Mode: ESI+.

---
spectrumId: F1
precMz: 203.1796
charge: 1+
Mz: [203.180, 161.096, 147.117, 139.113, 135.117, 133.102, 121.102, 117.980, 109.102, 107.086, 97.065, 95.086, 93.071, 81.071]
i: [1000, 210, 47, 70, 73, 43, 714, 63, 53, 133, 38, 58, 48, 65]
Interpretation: Ion formula C15H23+; adduct and structure open. Observed at 16.5 min.
Peaks:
81.071 C6H9+
93.071 C7H9+
95.086 C7H11+
107.086 C8H11+ (loss of C7H12)
109.102 C8H13+ (loss of C7H10)
121.102 C9H13+ (loss of C6H10)
133.102 C10H13+ (loss of C5H10)
135.117 C10H15+ (loss of C5H8)
147.117 C11H15+ (loss of C4H8)
203.180 precursor

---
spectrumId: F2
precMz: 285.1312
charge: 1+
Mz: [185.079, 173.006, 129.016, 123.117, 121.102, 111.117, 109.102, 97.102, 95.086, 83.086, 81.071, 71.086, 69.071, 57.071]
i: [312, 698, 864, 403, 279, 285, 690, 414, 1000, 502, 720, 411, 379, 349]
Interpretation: Likely formula C12H22O6 ([M+Na]+, ion C12H22NaO6+). Observed at 16.6 min.
Peaks:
57.071 C4H9+
69.071 C5H9+
71.086 C5H11+
81.071 C6H9+
83.086 C6H11+
95.086 C7H11+
97.102 C7H13+
109.102 C8H13+
111.117 C8H15+
121.102 C9H13+
123.117 C9H15+
129.016 C3H6NaO4+
173.006 C4H6NaO6+
185.079 C7H14NaO4+

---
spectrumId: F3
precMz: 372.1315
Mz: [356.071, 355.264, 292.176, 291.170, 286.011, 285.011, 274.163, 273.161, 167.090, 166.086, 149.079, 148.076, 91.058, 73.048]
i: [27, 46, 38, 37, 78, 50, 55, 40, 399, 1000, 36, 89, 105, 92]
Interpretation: No confident match or formula. Observed at 16.6 min.

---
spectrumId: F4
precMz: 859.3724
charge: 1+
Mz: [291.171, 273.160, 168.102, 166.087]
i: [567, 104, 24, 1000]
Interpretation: No confident match or formula. Observed at 16.5 min.

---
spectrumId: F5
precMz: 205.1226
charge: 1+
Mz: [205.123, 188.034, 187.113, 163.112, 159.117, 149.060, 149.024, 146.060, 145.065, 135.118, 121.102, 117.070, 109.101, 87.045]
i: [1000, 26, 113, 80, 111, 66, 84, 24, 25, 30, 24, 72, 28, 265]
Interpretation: Ion formula C13H17O2+; adduct and structure open. Observed at 16.5 min.
Peaks:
87.045 C4H7O2+
109.101 C8H13+ (loss of C5H4O2)
117.070 C9H9+ (loss of C4H8O2)
121.102 C9H13+ (loss of C4H4O2)
135.118 C10H15+ (loss of C3H2O2)
145.065 C10H9O+ (loss of C3H8O)
149.060 C9H9O2+ (loss of C4H8)
159.117 C12H15+ (loss of CH2O2)
163.112 C11H15O+ (loss of C2H2O)
187.113 C13H15O+ (loss of H2O)
205.123 precursor

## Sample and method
Organism: Mus musculus
Instrument: Q-Exactive
Study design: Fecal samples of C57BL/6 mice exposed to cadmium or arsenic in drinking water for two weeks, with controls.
Preparation in this study: Fecal samples; nanoLC (EASY nLC-1000) with C18 pre-column and 15 cm self-packed column, 0.1% formic acid/80% acetonitrile gradient; Q-Exactive, data-dependent Top 10, HCD NCE 30.
Sample: material: feces; medium: drinking water; strain: C57BL/6; method: nanoLC Q-Exactive positive DDA; time: 2 weeks exposure
Data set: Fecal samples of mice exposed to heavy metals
